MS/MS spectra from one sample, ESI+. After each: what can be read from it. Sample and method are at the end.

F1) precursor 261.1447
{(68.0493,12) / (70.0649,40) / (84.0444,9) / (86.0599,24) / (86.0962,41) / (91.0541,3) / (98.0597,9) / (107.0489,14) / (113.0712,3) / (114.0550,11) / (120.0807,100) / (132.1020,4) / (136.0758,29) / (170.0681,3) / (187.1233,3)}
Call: Ion C11H21N2O5+, likely [M+H]+ of C11H20N2O5; structure open. Confidence 0.95. Eluted at 3.3 min.
Possible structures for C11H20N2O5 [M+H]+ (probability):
  Glu-Leu, CC(C)CC(NC(=O)C(N)CCC(=O)O)C(=O)O, p=28%
  glutamylisoleucine, CCC(C)C(NC(=O)C(N)CCC(=O)O)C(=O)O, p=6%
  something else, p=66%
Peak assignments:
  68.0493 C4H6N+
  70.0649 C4H8N+
  84.0444 C4H6NO+
  86.0599 C4H8NO+
  86.0962 C5H12N+
  98.0597 C5H8NO+
  107.0489 C7H7O+
  114.0550 C5H8NO2+
  120.0807 C8H10N+
  136.0758 C8H10NO+

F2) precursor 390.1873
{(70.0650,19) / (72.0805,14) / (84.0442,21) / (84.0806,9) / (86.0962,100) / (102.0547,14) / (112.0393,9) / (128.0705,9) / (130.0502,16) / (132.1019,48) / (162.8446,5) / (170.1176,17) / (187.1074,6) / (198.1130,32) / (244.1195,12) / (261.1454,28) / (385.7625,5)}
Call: Ion C16H28N3O8+, likely [M+H]+ of C16H27N3O8; structure open. Class: Carboxylic acids and derivatives. Confidence 0.97. Eluted at 3.3 min.
Possible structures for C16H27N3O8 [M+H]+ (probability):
  CC(C)CC(NC(=O)CCC(NC(=O)CCC(N)C(=O)O)C(=O)O)C(=O)O (in silico), p=19%
  something else, p=81%
Peak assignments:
  70.0650 C4H8N+
  72.0805 C4H10N+
  84.0442 C4H6NO+
  84.0806 C5H10N+
  86.0962 C5H12N+
  102.0547 C4H8NO2+
  112.0393 C5H6NO2+
  128.0705 C6H10NO2+
  130.0502 C5H8NO3+
  132.1019 C6H14NO2+
  170.1176 C9H16NO2+
  187.1074 C8H15N2O3+
  198.1130 C10H16NO3+
  244.1195 C14H16N2O2+•

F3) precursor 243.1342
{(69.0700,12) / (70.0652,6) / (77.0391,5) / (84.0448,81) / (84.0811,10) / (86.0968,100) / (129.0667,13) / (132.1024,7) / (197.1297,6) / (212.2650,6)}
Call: Composition C11H19N2O4+; not identified further. Class: Carboxylic acids and derivatives. Confidence 1.00. Eluted at 3.4 min.
Peak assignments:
  69.0700 C5H9+
  70.0652 C4H8N+
  77.0391 C6H5+
  84.0448 C4H6NO+
  84.0811 C5H10N+
  86.0968 C5H12N+
  132.1024 C6H14NO2+

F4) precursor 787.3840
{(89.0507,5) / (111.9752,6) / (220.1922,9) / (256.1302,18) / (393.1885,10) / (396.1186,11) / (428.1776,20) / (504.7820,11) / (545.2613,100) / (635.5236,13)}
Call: Unassigned. Eluted at 3.4 min.

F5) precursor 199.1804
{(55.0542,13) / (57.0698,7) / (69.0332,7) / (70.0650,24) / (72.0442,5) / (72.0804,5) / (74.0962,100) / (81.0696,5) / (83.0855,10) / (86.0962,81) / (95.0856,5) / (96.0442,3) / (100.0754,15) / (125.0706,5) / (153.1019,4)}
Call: Best ion formula, uncertain: C11H23N2O+. May be an in-source fragment. Confidence 0.87. Eluted at 3.5 min.
Peak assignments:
  55.0542 C4H7+
  57.0698 C4H9+
  69.0332 C4H5O+
  70.0650 C4H8N+
  72.0442 C3H6NO+
  72.0804 C4H10N+
  74.0962 C4H12N+
  81.0696 C6H9+
  83.0855 C6H11+
  86.0962 C5H12N+
  95.0856 C7H11+
  100.0754 C5H10NO+ loss of C6H13N

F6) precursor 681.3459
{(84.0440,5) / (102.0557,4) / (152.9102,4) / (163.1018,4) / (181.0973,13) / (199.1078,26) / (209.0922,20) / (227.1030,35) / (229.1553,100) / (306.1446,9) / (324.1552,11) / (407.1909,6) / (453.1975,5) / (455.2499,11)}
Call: No confident match or formula. Eluted at 3.5 min.

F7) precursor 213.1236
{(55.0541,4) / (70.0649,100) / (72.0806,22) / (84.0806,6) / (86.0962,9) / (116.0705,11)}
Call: Ion C10H17N2O3+, likely [M+H]+ of C10H16N2O3; structure open. Class: Carboxylic acids and derivatives. Confidence 0.99. Eluted at 3.5 min.
Possible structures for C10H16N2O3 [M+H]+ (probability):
  Pro-Pro, O=C(O)C1CCCN1C(=O)C1CCCN1, p=36%
  something else, p=64%
Peak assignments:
  55.0541 C4H7+
  70.0649 C4H8N+
  72.0806 C4H10N+
  84.0806 C5H10N+
  86.0962 C5H12N+
  116.0705 C5H10NO2+ loss of C5H7NO

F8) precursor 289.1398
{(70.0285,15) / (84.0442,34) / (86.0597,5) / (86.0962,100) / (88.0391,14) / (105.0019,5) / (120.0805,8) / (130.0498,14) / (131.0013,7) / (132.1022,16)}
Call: Ion C12H21N2O6+, likely [M+H]+ of C12H20N2O6; structure open. Confidence 0.96. Eluted at 3.5 min.
Peak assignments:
  70.0285 C3H4NO+
  84.0442 C4H6NO+
  86.0597 C4H8NO+
  86.0962 C5H12N+
  88.0391 C3H6NO2+
  120.0805 C8H10N+
  130.0498 C5H8NO3+
  132.1022 C6H14NO2+

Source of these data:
Organism or sample type: Amycolatopsis japonicum
Instrument: Orbitrap ID-X
Preparation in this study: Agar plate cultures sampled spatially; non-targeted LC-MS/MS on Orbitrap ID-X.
Study design: Spatial metabolomics of Amycolatopsis japonicum on agar plates interacting with different soil bacterial strains. The design compares a strain with a deletion of the EDDS biosynthesis gene with a strain of Sp44 as interaction partners, sampled at several positions on the plate.
Genotype: EDDS gene deletion mutant
Setting: agar plate
Dataset: Spatial Metabolomics of Amycolatopsis japonicum and different soil strain interactions
